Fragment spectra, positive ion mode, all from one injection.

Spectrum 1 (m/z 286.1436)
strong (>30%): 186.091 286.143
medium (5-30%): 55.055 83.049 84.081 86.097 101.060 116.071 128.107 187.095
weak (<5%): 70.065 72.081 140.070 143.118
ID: Ion formula C17H20NO3+; adduct and structure open. Estimated probability 0.99. It comes off at 107 s.
Peak assignments: 55.055: C4H7+; 70.065: C4H8N+; 83.049: C5H7O+; 84.081: C5H10N+; 86.097: C5H12N+; 101.060: C5H9O2+; 116.071: C5H10NO2+; 128.107: C7H14NO+; 140.070: C7H10NO2+; 186.091: C12H12NO+; 286.143: precursor

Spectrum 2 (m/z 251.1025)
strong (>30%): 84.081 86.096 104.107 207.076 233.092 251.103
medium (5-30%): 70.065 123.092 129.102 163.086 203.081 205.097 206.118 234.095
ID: Ion formula C12H15N2O4+; adduct and structure open. Estimated probability 0.96. It comes off at 89 s.
Peak assignments: 70.065: C4H8N+; 84.081: C5H10N+; 123.092: C7H11N2+; 163.086: C9H11N2O+ (C3H4O3 lost); 203.081: C11H11N2O2+ (CH4O2 lost); 205.097: C11H13N2O2+ (CH2O2 lost); 207.076: C10H11N2O3+ (C2H4O lost); 233.092: C12H13N2O3+ (H2O lost); 251.103: precursor

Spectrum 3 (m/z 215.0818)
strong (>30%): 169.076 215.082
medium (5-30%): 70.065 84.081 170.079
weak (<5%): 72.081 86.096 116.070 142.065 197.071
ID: Ion formula C12H11N2O2+; adduct and structure open. Estimated probability 1.00. It comes off at 97 s.
Peak assignments: 169.076: C11H9N2+ (CH2O2 lost); 197.071: C12H9N2O+ (H2O lost); 215.082: precursor

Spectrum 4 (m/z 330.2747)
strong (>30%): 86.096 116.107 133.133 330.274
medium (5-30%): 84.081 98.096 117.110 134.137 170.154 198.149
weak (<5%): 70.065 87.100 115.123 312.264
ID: Likely formula C17H35N3O3 ([M+H]+, ion C17H36N3O3+). Likely class: Carboxylic acids and derivatives. Estimated probability 0.98. It comes off at 139 s.
Peak assignments: 70.065: C4H8N+; 84.081: C5H10N+; 86.096: C5H12N+; 98.096: C6H12N+; 115.123: C6H15N2+; 116.107: C6H14NO+; 133.133: C6H17N2O+; 170.154: C10H20NO+; 198.149: C11H20NO2+; 330.274: precursor

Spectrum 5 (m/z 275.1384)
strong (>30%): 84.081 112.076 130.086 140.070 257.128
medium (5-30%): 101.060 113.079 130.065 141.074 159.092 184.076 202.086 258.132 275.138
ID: Likely formula C15H18N2O3 ([M+H]+, ion C15H19N2O3+). Estimated probability 0.93. It comes off at 120 s.
Structure candidates for C15H18N2O3 [M+H]+, most likely first: O=C(O)CCCCNCC(=O)c1c[nH]c2ccccc12 (in silico): 10%; something else: 90%
Peak assignments: 84.081: C5H10N+; 101.060: C5H9O2+; 112.076: C6H10NO+; 130.065: C9H8N+; 140.070: C7H10NO2+; 159.092: C10H11N2+; 184.076: C12H10NO+ (C3H9NO2 lost); 202.086: C12H12NO2+ (C3H7NO lost); 257.128: C15H17N2O2+ (H2O lost); 275.138: precursor

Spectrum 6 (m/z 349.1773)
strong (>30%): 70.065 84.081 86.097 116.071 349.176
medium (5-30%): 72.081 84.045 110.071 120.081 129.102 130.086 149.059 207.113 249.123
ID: Ion formula C18H25N2O5+; adduct and structure open. Likely class: Carboxylic acids and derivatives. Estimated probability 0.93. It comes off at 123 s.
Peak assignments: 70.065: C4H8N+; 72.081: C4H10N+; 84.045: C4H6NO+; 84.081: C5H10N+; 86.097: C5H12N+; 116.071: C5H10NO2+; 120.081: C8H10N+; 129.102: C6H13N2O+; 149.059: C9H9O2+; 207.113: C11H15N2O2+; 249.123: C13H17N2O3+; 349.176: precursor

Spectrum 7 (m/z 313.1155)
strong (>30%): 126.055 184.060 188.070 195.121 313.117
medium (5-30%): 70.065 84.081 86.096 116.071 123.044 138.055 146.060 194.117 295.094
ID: Likely formula C17H16N2O4 ([M+H]+, ion C17H17N2O4+). Estimated probability 0.97. It comes off at 133 s.
Structure candidates for C17H16N2O4 [M+H]+, most likely first: Calipyridone C, Cc1cc(O)cc(=O)n1C(Cc1c[nH]c2ccccc12)C(=O)O: 50%; 2-(2,6-dihydroxyanilino)-3-(1H-indol-3-yl)propanoic acid, O=C(O)C(Cc1c[nH]c2ccccc12)Nc1c(O)cccc1O: 3%; something else: 47%
Peak assignments: 70.065: C4H8N+; 84.081: C5H10N+; 116.071: C5H10NO2+; 123.044: C7H7O2+; 126.055: C6H8NO2+; 138.055: C7H8NO2+; 146.060: C9H8NO+; 184.060: C8H10NO4+; 188.070: C11H10NO2+; 313.117: precursor

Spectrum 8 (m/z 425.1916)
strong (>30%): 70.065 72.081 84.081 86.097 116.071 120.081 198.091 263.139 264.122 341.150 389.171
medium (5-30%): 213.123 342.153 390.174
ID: Likely formula C20H28N2O8 ([M+H]+, ion C20H29N2O8+). Likely class: Carboxylic acids and derivatives. Estimated probability 0.93. It comes off at 115 s.
Structure candidates for C20H28N2O8 [M+H]+, most likely first: O=C(CNC(Cc1ccccc1)C(=O)N1CCCC1C(=O)O)C(O)C(O)C(O)CO (in silico): 13%; O=C(O)C1CCCN1C(=O)C(Cc1ccccc1)NCC1(O)OC(CO)C(O)C1O (in silico): 4%; something else: 83%
Peak assignments: 70.065: C4H8N+; 72.081: C4H10N+; 84.081: C5H10N+; 86.097: C5H12N+; 116.071: C5H10NO2+; 120.081: C8H10N+; 198.091: C13H12NO+; 213.123: C10H17N2O3+; 263.139: C14H19N2O3+; 264.122: C14H18NO4+; 341.150: C19H21N2O4+ (CH8O4 lost); 389.171: C20H25N2O6+ (2 H2O lost)

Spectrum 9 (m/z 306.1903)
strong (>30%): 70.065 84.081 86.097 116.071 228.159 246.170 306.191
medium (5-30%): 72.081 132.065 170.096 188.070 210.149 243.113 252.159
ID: Likely formula C14H27NO6 ([M+H]+, ion C14H28NO6+). Estimated probability 0.85. It comes off at 109 s.
Peak assignments: 70.065: C4H8N+; 72.081: C4H10N+; 84.081: C5H10N+; 86.097: C5H12N+; 116.071: C5H10NO2+; 132.065: C5H10NO3+; 210.149: C12H20NO2+ (C2H8O4 lost); 228.159: C12H22NO3+ (C2H6O3 lost); 246.170: C12H24NO4+ (C2H4O2 lost); 252.159: C14H22NO3+ (3 H2O lost); 306.191: precursor

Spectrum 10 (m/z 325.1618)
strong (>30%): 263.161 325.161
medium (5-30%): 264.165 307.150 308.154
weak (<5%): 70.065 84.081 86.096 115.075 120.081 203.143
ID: Likely formula C15H26O6 ([M+Na]+, ion C15H26NaO6+). Estimated probability 0.97. It comes off at 146 s.
Peak assignments: 263.161: C14H24NaO3+ (CH2O3 lost); 307.150: C15H24NaO5+ (H2O lost); 325.161: precursor

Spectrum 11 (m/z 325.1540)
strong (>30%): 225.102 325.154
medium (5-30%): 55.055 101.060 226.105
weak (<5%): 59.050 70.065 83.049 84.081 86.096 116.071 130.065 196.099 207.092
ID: Ion C19H21N2O3+; neutral C19H20N2O3, RDBE 11; structure open. It comes off at 133 s.
Peak assignments: 55.055: C4H7+; 83.049: C5H7O+; 84.081: C5H10N+; 101.060: C5H9O2+; 207.092: C14H11N2+; 225.102: C14H13N2O+; 325.154: precursor

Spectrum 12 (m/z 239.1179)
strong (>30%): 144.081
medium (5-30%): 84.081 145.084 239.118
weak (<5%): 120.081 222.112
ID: Tentative composition C15H15N2O+. Estimated probability 0.62. It comes off at 124 s.
Structure candidates for C15H14N2O [M+H]+, most likely first: O=c1ccccn1CCc1c[nH]c2ccccc12 (in silico): 11%; 1-[2-(1H-indol-3-yl)ethyl]pyrrole-2-carbaldehyde, O=Cc1cccn1CCc1c[nH]c2ccccc12: 5%; something else: 84%
Peak assignments: 84.081: C5H10N+; 144.081: C10H10N+ (C5H5NO lost); 239.118: precursor

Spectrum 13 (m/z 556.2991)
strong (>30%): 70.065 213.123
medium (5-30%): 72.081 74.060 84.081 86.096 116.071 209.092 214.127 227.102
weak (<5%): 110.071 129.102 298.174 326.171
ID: Likely formula C25H41N5O9 ([M+H]+, ion C25H42N5O9+). Likely class: Polypeptides. Estimated probability 0.99. It comes off at 133 s.
Structure candidates for C25H41N5O9 [M+H]+, most likely first: CC(=O)NC(C(=O)NC(C(=O)NC(C(=O)N1CCCC1C(=O)N1CCCC1C(=O)O)C(C)C)C(C)O)C(C)O (in silico): 20%; something else: 80%
Peak assignments: 70.065: C4H8N+; 72.081: C4H10N+; 74.060: C3H8NO+; 84.081: C5H10N+; 86.096: C5H12N+; 116.071: C5H10NO2+; 209.092: C10H13N2O3+; 213.123: C10H17N2O3+; 227.102: C10H15N2O4+; 326.171: C15H24N3O5+

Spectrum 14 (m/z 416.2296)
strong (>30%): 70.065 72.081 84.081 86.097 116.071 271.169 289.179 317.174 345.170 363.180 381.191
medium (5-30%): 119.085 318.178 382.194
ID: Ion formula C20H34NO8+; adduct and structure open. Estimated probability 0.92. It comes off at 128 s.
Peak assignments: 119.085: C9H11+; 271.169: C18H23O2+; 289.179: C18H25O3+; 317.174: C19H25O4+ (CH9NO4 lost); 345.170: C20H25O5+ (H9NO3 lost); 363.180: C20H27O6+ (2 H2O + NH3 lost); 381.191: C20H29O7+ (H2O + NH3 lost)

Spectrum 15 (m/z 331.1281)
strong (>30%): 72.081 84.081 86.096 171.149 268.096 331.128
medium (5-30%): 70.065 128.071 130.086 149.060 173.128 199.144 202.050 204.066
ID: Formula C17H18N2O5 ([M+H]+), rings plus double bonds: 10. No structure assigned. It comes off at 126 s.
Peak assignments: 70.065: C4H8N+; 72.081: C4H10N+; 84.081: C5H10N+; 86.096: C5H12N+; 128.071: C6H10NO2+; 149.060: C9H9O2+; 202.050: C11H8NO3+; 204.066: C11H10NO3+; 268.096: C16H14NO3+ (CH5NO2 lost); 331.128: precursor

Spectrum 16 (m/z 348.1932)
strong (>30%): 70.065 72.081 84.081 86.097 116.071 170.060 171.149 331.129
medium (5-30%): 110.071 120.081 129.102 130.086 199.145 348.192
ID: Likely formula C15H29N3O4S ([M+H]+, ion C15H30N3O4S+). Estimated probability 0.92. It comes off at 95 s.
Structure candidates for C15H29N3O4S [M+H]+, most likely first: Val-Val-Met, CSCCC(NC(=O)C(NC(=O)C(N)C(C)C)C(C)C)C(=O)O: 54%; something else: 46%
Peak assignments: 70.065: C4H8N+; 72.081: C4H10N+; 84.081: C5H10N+; 86.097: C5H12N+; 110.071: C5H8N3+; 116.071: C5H10NO2+; 120.081: C8H10N+; 129.102: C6H13N2O+; 171.149: C9H19N2O+; 199.145: C10H19N2O2+; 348.192: precursor

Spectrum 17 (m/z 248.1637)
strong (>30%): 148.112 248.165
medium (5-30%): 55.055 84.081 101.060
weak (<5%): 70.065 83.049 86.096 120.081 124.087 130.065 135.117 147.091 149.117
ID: Ion formula C15H22NO2+; adduct and structure open. Estimated probability 1.00. It comes off at 118 s.
Peak assignments: 55.055: C4H7+; 70.065: C4H8N+; 83.049: C5H7O+; 84.081: C5H10N+; 86.096: C5H12N+; 101.060: C5H9O2+; 120.081: C8H10N+; 130.065: C9H8N+; 135.117: C10H15+; 148.112: C10H14N+; 248.165: precursor

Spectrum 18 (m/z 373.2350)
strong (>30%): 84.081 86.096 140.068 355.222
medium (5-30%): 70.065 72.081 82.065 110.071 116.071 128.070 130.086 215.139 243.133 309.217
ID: Likely formula C18H32N2O6 ([M+H]+, ion C18H33N2O6+). Likely class: Carboxylic acids and derivatives. Estimated probability 0.95. It comes off at 142 s.
Peak assignments: 70.065: C4H8N+; 72.081: C4H10N+; 82.065: C5H8N+; 84.081: C5H10N+; 86.096: C5H12N+; 116.071: C5H10NO2+; 128.070: C6H10NO2+; 215.139: C10H19N2O3+; 243.133: C11H19N2O4+; 309.217: C17H29N2O3+ (CH2O2 + H2O lost); 355.222: C18H31N2O5+ (H2O lost)

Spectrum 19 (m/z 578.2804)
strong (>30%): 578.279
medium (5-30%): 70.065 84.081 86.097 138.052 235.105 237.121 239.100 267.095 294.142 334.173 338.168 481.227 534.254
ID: Likely formula C25H41N5O9 ([M+Na]+, ion C25H41N5NaO9+). Estimated probability 0.94. It comes off at 108 s.
Peak assignments: 70.065: C4H8N+; 84.081: C5H10N+; 86.097: C5H12N+; 138.052: C5H9NNaO2+; 235.105: C10H16N2NaO3+; 237.121: C10H18N2NaO3+; 578.279: precursor

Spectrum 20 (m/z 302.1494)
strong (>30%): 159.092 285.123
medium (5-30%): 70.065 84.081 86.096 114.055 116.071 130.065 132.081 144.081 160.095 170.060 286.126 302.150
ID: Tentative: trp-pro (C16H19N3O3, [M+H]+), NC(Cc1c[nH]c2ccccc12)C(=O)N1CCCC1C(=O)O, or a close isomer. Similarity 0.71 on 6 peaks. It comes off at 124 s.
Peak assignments: 132.081: C9H10N+; 144.081: C10H10N+; 159.092: C10H11N2+; 170.060: C11H8NO+; 285.123: C16H17N2O3+ (NH3 lost); 302.150: precursor

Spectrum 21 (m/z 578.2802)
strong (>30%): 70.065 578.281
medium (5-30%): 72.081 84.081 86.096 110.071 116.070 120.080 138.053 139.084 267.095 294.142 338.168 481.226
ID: Likely formula C25H41N5O9 ([M+Na]+, ion C25H41N5NaO9+). Estimated probability 0.90. It comes off at 135 s.
Peak assignments: 70.065: C4H8N+; 72.081: C4H10N+; 84.081: C5H10N+; 86.096: C5H12N+; 110.071: C5H8N3+; 116.070: C5H10NO2+; 120.080: C8H10N+; 138.053: C5H9NNaO2+; 139.084: C5H12N2NaO+; 267.095: C10H16N2NaO5+; 578.281: precursor

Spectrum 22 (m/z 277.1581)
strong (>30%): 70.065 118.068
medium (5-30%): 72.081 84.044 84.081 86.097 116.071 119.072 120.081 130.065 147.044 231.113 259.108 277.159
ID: Likely formula C12H24N2O3S ([M+H]+, ion C12H25N2O3S+). Likely class: Carboxylic acids and derivatives. Estimated probability 0.94. It comes off at 105 s.
Peak assignments: 70.065: C4H8N+; 72.081: C4H10N+; 84.044: C4H6NO+; 84.081: C5H10N+; 86.097: C5H12N+; 116.071: C5H10NO2+; 118.068: C5H12NS+; 120.081: C8H10N+; 130.065: C9H8N+; 147.044: C9H7O2+; 277.159: precursor

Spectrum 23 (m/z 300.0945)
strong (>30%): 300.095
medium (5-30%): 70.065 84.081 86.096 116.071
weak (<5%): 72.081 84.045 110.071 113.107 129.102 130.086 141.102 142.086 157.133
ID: Ion formula C13H15N3NaO4+; adduct and structure open. This ion alone may not settle the call. Estimated probability 0.95. It comes off at 86 s.
Peak assignments: 70.065: C4H8N+; 72.081: C4H10N+; 84.045: C4H6NO+; 84.081: C5H10N+; 86.096: C5H12N+; 110.071: C5H8N3+; 116.071: C5H10NO2+; 141.102: C7H13N2O+; 142.086: C7H12NO2+; 300.095: precursor

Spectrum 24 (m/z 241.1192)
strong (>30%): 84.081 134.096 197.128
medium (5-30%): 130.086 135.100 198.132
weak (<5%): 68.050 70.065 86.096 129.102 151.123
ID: Likely formula C11H16N2O4 ([M+H]+, ion C11H17N2O4+). Likely class: Carboxylic acids and derivatives. Estimated probability 0.91. It comes off at 84 s.
Structure candidates for C11H16N2O4 [M+H]+, most likely first: NC(CCCCn1cccc1C(=O)O)C(=O)O (in silico): 12%; something else: 88%
Peak assignments: 84.081: C5H10N+; 134.096: C9H12N+; 197.128: C10H17N2O2+ (CO2 lost)

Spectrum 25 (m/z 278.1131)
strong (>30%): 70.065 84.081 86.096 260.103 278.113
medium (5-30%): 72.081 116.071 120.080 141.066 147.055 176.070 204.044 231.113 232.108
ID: Ion formula C13H16N3O4+; adduct and structure open. Estimated probability 0.98. It comes off at 89 s.
Peak assignments: 70.065: C4H8N+; 72.081: C4H10N+; 84.081: C5H10N+; 86.096: C5H12N+; 116.071: C5H10NO2+; 120.080: C8H10N+; 141.066: C6H9N2O2+; 147.055: C8H7N2O+; 176.070: C10H10NO2+; 232.108: C12H14N3O2+ (CH2O2 lost); 260.103: C13H14N3O3+ (H2O lost); 278.113: precursor

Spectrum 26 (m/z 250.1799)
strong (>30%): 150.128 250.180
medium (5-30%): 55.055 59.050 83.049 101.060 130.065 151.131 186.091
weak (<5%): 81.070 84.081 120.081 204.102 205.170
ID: Ion formula C15H24NO2+; adduct and structure open. Estimated probability 1.00. It comes off at 142 s.
Peak assignments: 55.055: C4H7+; 59.050: C3H7O+; 83.049: C5H7O+; 84.081: C5H10N+; 101.060: C5H9O2+; 130.065: C9H8N+; 150.128: C10H16N+; 250.180: precursor

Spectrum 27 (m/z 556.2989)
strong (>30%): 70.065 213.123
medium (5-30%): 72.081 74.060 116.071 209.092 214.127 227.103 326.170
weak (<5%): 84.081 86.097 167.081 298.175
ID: Likely formula C25H41N5O9 ([M+H]+, ion C25H42N5O9+). Likely class: Polypeptides. Estimated probability 0.99. It comes off at 109 s.
Structure candidates for C25H41N5O9 [M+H]+, most likely first: CC(=O)NC(C(=O)NC(C(=O)NC(C(=O)N1CCCC1C(=O)N1CCCC1C(=O)O)C(C)C)C(C)O)C(C)O (in silico): 20%; something else: 80%
Peak assignments: 70.065: C4H8N+; 72.081: C4H10N+; 74.060: C3H8NO+; 116.071: C5H10NO2+; 209.092: C10H13N2O3+; 213.123: C10H17N2O3+; 227.103: C10H15N2O4+; 326.170: C15H24N3O5+

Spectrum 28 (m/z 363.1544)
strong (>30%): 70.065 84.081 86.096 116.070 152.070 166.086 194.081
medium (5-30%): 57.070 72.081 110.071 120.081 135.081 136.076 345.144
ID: Likely formula C18H22N2O6 ([M+H]+, ion C18H23N2O6+). Estimated probability 0.91. It comes off at 144 s.
Peak assignments: 57.070: C4H9+; 70.065: C4H8N+; 72.081: C4H10N+; 84.081: C5H10N+; 86.096: C5H12N+; 116.070: C5H10NO2+; 120.081: C8H10N+; 135.081: C9H11O+; 136.076: C8H10NO+; 152.070: C8H10NO2+; 166.086: C9H12NO2+; 194.081: C10H12NO3+; 345.144: C18H21N2O5+ (H2O lost)

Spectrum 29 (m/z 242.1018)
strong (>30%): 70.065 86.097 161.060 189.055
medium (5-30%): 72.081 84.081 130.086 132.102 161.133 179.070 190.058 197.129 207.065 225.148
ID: Ion formula C11H16NO5+; adduct and structure open. Estimated probability 1.00. It comes off at 117 s.
Peak assignments: 161.060: C10H9O2+ (CH7NO3 lost); 179.070: C10H11O3+ (CH5NO2 lost); 189.055: C11H9O3+ (2 H2O + NH3 lost); 207.065: C11H11O4+ (H2O + NH3 lost)

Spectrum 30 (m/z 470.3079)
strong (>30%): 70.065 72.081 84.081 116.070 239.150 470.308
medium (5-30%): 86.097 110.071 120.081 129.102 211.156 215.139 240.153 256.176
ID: Likely formula C21H39N7O5 ([M+H]+, ion C21H40N7O5+). Likely class: Polypeptides. Estimated probability 0.97. It comes off at 95 s.
Structure candidates for C21H39N7O5 [M+H]+, most likely first: CC(C)C(N)C(=O)NC(CCCNC(=N)N)C(=O)NC(C(=O)N1CCCC1C(=O)O)C(C)C (in silico): 15%; something else: 85%
Peak assignments: 70.065: C4H8N+; 72.081: C4H10N+; 84.081: C5H10N+; 86.097: C5H12N+; 110.071: C5H8N3+; 116.070: C5H10NO2+; 120.081: C8H10N+; 129.102: C6H13N2O+; 211.156: C10H19N4O+; 215.139: C10H19N2O3+; 239.150: C11H19N4O2+; 256.176: C11H22N5O2+; 470.308: precursor

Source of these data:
Sample origin: Mus musculus
MS platform: Q Exactive
Material: feces
Strain: C57BL/6N
Method: C18 UHPLC, Q Exactive, positive mode
Data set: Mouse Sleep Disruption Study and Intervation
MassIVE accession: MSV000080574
